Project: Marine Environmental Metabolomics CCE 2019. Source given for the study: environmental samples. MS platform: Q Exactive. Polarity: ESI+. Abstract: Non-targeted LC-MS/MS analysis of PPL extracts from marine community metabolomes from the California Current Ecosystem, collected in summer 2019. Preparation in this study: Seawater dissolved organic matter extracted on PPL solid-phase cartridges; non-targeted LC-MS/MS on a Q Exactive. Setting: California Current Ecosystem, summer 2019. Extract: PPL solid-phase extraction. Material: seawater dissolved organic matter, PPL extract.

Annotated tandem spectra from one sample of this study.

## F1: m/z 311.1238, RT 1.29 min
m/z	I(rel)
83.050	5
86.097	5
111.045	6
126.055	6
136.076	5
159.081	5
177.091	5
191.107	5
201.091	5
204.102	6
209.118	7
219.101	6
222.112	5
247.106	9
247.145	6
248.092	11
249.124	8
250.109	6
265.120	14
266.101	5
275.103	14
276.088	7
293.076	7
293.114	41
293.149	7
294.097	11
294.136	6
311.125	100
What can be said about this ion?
Main product ions: 294.097 C14H16NO6+, 293.114 C14H17N2O5+, 275.103 C14H15N2O4+, 265.120 C13H17N2O4+, 249.124 C13H17N2O3+, 248.092 C13H14NO4+. Ion C14H19N2O6+, likely [M+H]+ of C14H18N2O6; structure open. Estimated probability 0.76.

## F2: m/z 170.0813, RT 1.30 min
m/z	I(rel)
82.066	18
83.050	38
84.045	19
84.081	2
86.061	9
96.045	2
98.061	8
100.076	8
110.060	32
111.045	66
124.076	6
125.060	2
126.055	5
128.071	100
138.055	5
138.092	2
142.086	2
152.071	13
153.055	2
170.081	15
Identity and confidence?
Main product ions: 128.071 C6H10NO2+, 111.045 C6H7O2+, 110.060 C6H8NO+, 83.050 C5H7O+. Ion formula C8H12NO3+; adduct and structure open. Possibly formed in the source. Estimated probability 1.00.

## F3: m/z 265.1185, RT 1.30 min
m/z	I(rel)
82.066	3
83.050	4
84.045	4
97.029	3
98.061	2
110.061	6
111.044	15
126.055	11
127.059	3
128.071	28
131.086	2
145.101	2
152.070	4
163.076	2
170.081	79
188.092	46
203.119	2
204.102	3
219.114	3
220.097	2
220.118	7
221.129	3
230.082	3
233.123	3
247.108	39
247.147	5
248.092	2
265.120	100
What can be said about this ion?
Main product ions: 247.108 C13H15N2O3+, 188.092 C8H14NO4+, 170.081 C8H12NO3+. Ion formula C13H17N2O4+; adduct and structure open. Estimated probability 0.99.
